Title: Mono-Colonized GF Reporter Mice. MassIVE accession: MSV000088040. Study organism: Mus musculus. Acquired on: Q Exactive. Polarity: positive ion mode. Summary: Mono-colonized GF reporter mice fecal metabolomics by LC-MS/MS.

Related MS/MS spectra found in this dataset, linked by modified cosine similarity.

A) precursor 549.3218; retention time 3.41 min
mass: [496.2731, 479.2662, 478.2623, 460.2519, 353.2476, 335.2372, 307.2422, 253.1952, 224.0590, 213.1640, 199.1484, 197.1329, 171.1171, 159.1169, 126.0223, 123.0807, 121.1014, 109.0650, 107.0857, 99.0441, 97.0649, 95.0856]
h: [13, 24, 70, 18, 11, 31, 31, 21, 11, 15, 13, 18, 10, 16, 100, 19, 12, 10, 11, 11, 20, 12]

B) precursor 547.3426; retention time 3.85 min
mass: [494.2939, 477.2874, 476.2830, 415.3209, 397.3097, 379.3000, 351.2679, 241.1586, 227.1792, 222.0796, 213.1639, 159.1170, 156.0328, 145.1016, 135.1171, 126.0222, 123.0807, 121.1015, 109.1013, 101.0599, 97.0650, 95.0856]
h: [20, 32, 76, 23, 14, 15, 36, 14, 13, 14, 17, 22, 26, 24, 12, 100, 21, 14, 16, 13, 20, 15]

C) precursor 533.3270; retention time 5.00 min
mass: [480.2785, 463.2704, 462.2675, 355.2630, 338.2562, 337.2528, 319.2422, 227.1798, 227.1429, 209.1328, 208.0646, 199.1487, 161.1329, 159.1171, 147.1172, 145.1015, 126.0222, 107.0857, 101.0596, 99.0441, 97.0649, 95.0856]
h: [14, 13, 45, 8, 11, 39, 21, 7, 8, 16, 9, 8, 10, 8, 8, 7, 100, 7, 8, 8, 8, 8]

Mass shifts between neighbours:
B vs C: delta m/z 14.0156, +CH2
A vs B: delta m/z 1.9792, +O -CH2

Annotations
C: Tentative: Taurocholic acid (C26H45NO7S, [M+NH4]+), C(C)(CCC(=O)NCCS(=O)(=O)O)C1CCC2C3C(O)CC4CC(O)CCC4(C)C3CC(O)C12C, or a close isomer. Compound class: Lipids and lipid-like molecules > Steroids and steroid derivatives.
B: analog of C with +CH2: C27H47NO7S as [M+NH4]+ (level 3). Suggests one more CH2 (methylated form or homolog).
A: C26H49N2O8S+; most likely C26H45NO8S as [M+NH4]+. No structure assigned. Likely class: Steroids and steroid derivatives.
